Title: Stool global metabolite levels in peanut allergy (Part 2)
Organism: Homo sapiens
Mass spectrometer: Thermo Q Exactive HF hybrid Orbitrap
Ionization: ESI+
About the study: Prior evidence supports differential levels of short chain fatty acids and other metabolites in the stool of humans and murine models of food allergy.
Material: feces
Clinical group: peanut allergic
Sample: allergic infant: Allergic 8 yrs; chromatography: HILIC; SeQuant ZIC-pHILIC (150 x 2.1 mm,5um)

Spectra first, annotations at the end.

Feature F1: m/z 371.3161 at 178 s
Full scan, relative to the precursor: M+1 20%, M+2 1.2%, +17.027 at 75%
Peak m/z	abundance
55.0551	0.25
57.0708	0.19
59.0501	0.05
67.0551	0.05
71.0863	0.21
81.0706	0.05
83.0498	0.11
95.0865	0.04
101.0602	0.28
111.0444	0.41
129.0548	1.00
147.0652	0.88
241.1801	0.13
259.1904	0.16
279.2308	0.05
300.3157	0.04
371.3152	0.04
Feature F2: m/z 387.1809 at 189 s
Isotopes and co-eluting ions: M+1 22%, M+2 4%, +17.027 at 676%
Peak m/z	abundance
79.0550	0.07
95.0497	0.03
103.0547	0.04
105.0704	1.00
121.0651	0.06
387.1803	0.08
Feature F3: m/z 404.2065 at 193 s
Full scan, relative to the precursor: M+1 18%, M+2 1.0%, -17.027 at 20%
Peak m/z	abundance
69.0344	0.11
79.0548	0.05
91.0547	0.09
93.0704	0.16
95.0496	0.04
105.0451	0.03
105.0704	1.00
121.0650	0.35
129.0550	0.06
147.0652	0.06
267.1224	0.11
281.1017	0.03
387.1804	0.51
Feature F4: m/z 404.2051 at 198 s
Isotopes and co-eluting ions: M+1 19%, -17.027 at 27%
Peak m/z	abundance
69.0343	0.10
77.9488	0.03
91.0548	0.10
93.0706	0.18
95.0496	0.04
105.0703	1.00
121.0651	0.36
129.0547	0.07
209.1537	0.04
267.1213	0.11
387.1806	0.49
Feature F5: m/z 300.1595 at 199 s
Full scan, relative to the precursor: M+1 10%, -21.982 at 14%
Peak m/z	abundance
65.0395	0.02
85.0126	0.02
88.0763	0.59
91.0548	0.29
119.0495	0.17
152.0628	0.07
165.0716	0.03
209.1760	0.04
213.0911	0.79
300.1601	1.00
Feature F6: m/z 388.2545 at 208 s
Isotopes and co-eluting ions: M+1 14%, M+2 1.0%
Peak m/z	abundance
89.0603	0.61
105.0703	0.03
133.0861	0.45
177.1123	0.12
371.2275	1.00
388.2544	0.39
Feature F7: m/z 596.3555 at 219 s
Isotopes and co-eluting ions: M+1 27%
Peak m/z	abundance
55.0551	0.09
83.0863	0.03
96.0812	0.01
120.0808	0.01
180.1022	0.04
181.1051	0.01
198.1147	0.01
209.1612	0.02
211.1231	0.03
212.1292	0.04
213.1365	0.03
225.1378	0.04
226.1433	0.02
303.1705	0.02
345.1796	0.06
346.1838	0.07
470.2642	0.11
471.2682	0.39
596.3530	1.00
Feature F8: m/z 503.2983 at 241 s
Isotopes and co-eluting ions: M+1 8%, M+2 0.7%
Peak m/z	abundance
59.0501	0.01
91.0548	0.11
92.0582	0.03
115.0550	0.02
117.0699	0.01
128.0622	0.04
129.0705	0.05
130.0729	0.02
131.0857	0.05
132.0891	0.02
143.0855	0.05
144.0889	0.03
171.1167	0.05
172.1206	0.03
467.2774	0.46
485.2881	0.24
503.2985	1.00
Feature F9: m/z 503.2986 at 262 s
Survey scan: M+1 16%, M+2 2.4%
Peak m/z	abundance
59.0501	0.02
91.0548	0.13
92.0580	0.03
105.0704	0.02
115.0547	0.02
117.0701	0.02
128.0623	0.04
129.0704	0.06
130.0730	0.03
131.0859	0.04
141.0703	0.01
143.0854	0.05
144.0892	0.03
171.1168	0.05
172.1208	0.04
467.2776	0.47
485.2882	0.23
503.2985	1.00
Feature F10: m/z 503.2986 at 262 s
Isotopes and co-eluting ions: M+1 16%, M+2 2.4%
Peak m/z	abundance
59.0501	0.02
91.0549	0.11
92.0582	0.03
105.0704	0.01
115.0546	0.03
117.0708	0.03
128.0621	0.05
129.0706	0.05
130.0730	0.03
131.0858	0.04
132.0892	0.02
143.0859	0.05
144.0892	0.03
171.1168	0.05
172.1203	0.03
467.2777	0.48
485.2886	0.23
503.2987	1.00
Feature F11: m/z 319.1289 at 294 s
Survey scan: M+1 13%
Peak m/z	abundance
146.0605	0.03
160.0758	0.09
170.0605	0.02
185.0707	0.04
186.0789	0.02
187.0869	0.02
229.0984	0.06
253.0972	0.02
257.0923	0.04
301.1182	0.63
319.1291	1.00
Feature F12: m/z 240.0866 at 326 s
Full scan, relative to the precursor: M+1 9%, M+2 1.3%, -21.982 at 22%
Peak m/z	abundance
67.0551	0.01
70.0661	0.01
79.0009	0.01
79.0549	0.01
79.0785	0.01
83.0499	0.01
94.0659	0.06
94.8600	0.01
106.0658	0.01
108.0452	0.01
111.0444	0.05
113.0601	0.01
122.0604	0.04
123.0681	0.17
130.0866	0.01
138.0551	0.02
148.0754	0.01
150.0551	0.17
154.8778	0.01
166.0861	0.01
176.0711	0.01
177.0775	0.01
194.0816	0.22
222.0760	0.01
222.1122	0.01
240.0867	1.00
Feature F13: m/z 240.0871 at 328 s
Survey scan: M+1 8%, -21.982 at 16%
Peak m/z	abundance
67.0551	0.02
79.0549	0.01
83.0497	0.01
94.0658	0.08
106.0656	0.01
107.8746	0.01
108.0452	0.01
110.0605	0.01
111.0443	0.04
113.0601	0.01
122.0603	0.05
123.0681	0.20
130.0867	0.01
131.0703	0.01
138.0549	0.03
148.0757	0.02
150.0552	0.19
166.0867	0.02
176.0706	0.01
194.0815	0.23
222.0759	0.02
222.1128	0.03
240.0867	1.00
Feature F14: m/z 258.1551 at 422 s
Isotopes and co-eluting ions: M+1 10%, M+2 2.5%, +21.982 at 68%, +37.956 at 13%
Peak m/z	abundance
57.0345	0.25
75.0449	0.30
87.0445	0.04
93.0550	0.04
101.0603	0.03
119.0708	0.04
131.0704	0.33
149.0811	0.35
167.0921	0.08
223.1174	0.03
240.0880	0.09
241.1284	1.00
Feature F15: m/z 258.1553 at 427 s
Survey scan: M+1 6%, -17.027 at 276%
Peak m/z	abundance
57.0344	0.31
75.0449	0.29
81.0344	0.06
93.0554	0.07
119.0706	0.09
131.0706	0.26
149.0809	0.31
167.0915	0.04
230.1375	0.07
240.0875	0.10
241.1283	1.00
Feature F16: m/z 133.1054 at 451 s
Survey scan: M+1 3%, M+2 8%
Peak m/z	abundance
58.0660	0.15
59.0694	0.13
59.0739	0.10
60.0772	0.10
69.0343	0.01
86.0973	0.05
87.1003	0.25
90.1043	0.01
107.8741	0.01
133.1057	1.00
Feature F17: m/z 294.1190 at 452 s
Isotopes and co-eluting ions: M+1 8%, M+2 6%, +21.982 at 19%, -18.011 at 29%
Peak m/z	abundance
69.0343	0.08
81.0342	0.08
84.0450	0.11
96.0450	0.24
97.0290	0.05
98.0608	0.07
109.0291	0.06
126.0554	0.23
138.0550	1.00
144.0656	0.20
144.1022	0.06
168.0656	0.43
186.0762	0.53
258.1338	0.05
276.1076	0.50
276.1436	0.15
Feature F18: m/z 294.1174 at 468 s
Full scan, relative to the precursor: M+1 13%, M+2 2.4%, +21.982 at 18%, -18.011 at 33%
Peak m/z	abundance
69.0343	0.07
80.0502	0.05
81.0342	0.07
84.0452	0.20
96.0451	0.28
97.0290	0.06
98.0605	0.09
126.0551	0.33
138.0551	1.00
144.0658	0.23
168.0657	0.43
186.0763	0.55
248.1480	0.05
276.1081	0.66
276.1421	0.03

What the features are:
F1 (371.3161): [M+H]+ of Di(2-ethylhexyl) adipate (C22H42O4); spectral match. CCCCC(CC)COC(=O)CCCCC(=O)OCC(CC)CCCC. Compound class: Lipids and lipid-like molecules > Fatty Acyls.
F2 (387.1809): Composition C22H27O6+; not identified further. Confidence 0.99.
F3 (404.2065): Ion C22H30NO6+, likely [M+NH4]+ of C22H26O6; structure open.
Structure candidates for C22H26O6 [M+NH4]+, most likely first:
- Cc1ccc(C2OC3COC(c4ccc(C)cc4)OC3C(C(O)CO)O2)cc1: 0.47
- Cc1cccc(C2OC3COC(c4cccc(C)c4)OC3C(C(O)CO)O2)c1: 0.06
- Cc1ccccc1C1OC2COC(c3ccccc3C)OC2C(C(O)CO)O1: 0.05
- Cc1ccc(C2OCC(C3OC(c4ccc(C)cc4)OC3C(O)CO)O2)cc1: 0.04
- none of these: 0.38
F4 (404.2051): Ion C22H30NO6+, likely [M+NH4]+ of C22H26O6; structure open. Confidence 0.97.
Structure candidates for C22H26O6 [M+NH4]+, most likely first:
- Cc1ccc(C2OC3COC(c4ccc(C)cc4)OC3C(C(O)CO)O2)cc1: 0.47
- Cc1cccc(C2OC3COC(c4cccc(C)c4)OC3C(C(O)CO)O2)c1: 0.06
- Cc1ccccc1C1OC2COC(c3ccccc3C)OC2C(C(O)CO)O1: 0.05
- Cc1ccc(C2OCC(C3OC(c4ccc(C)cc4)OC3C(O)CO)O2)cc1: 0.04
- none of these: 0.38
F5 (300.1595): Ion C18H22NO3+, likely [M+H]+ of C18H21NO3; structure open. Likely class: Benzene and substituted derivatives.
F6 (388.2545): Octaethylene glycol, OCCOCCOCCOCCOCCOCCOCCOCCO; C16H34O9, [M+NH4]+. No standard was run. Likely class: Organooxygen compounds. Confidence 0.92.
Structure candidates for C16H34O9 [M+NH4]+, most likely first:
- Octaethylene glycol, OCCOCCOCCOCCOCCOCCOCCOCCO: 0.92
- none of these: 0.08
F7 (596.3555): No annotation.
F8 (503.2983): Ion C27H44NaO7+, likely [M+Na]+ of C27H44O7; structure open. Likely class: Steroids and steroid derivatives.
Structure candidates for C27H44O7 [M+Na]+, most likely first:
- CC(C(O)CCC(C)(C)O)C1CCC2(O)C3=CC(=O)C4(O)CC(O)C(O)CC4(C)C3CCC12C: 0.23
- 25S-Inokosterone, CC(CO)CCC(O)C(C)(O)C1CCC2(O)C3=CC(=O)C4CC(O)C(O)CC4(C)C3CCC12C: 0.08
- Ajugasterone C, CC(C)CCC(O)C(C)(O)C1CCC2(O)C3=CC(=O)C4CC(O)C(O)CC4(C)C3C(O)CC12C: 0.04
- CC(C(O)CCC(C)(C)O)C1CCC2(O)C3=CC(=O)C4CC(O)C(O)C(O)C4(C)C3CCC12C: 0.03
- none of these: 0.62
F9 (503.2986): Ion C27H44NaO7+, likely [M+Na]+ of C27H44O7; structure open. Likely class: Steroids and steroid derivatives.
Structure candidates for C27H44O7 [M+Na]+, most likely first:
- CC(C(O)CCC(C)(C)O)C1CCC2(O)C3=CC(=O)C4(O)CC(O)C(O)CC4(C)C3CCC12C: 0.23
- 25S-Inokosterone, CC(CO)CCC(O)C(C)(O)C1CCC2(O)C3=CC(=O)C4CC(O)C(O)CC4(C)C3CCC12C: 0.08
- Ajugasterone C, CC(C)CCC(O)C(C)(O)C1CCC2(O)C3=CC(=O)C4CC(O)C(O)CC4(C)C3C(O)CC12C: 0.04
- CC(C(O)CCC(C)(C)O)C1CCC2(O)C3=CC(=O)C4CC(O)C(O)C(O)C4(C)C3CCC12C: 0.03
- none of these: 0.62
F10 (503.2986): Ion C27H44NaO7+, likely [M+Na]+ of C27H44O7; structure open. Likely class: Steroids and steroid derivatives.
Structure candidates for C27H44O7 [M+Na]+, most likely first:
- CC(C(O)CCC(C)(C)O)C1CCC2(O)C3=CC(=O)C4(O)CC(O)C(O)CC4(C)C3CCC12C: 0.23
- 25S-Inokosterone, CC(CO)CCC(O)C(C)(O)C1CCC2(O)C3=CC(=O)C4CC(O)C(O)CC4(C)C3CCC12C: 0.08
- Ajugasterone C, CC(C)CCC(O)C(C)(O)C1CCC2(O)C3=CC(=O)C4CC(O)C(O)CC4(C)C3C(O)CC12C: 0.04
- CC(C(O)CCC(C)(C)O)C1CCC2(O)C3=CC(=O)C4CC(O)C(O)C(O)C4(C)C3CCC12C: 0.03
- none of these: 0.62
F11 (319.1289): Ion C16H19N2O5+, likely [M+H]+ of C16H18N2O5; structure open.
F12 (240.0866): Ion C11H14NO5+, likely [M+H]+ of C11H13NO5; structure open. Confidence 0.81.
F13 (240.0871): Ion C11H14NO5+, likely [M+H]+ of C11H13NO5; structure open. Confidence 0.82.
F14 (258.1551): Ion C9H24NO7+, likely [M+NH4]+ of C9H20O7; structure open. Likely class: Glycerolipids.
Structure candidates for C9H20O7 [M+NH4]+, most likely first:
- OCC(O)COCC(O)COCC(O)CO: 0.30
- OCC(O)COCC(CO)OCC(O)CO: 0.04
- none of these: 0.66
F15 (258.1553): Ion C9H24NO7+, likely [M+NH4]+ of C9H20O7; structure open. Likely class: Glycerolipids.
Structure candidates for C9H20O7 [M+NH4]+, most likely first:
- OCC(O)COCC(O)COCC(O)CO: 0.30
- OCC(O)COCC(CO)OCC(O)CO: 0.04
- none of these: 0.66
F16 (133.1054): Unassigned.
F17 (294.1190): Putatively N-Acetylmuramic Acid (C11H19NO8, [M+H]+): C1(O)C(CO)OC(O)C(NC(C)=O)C1OC(C)C(=O)O. Belongs to Organooxygen compounds.
F18 (294.1174): [M+H]+ of N-Acetylmuramic Acid (C11H19NO8); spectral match. CC(=O)NC1C(O)OC(CO)C(O)C1OC(C)C(=O)O. Belongs to Organooxygen compounds.
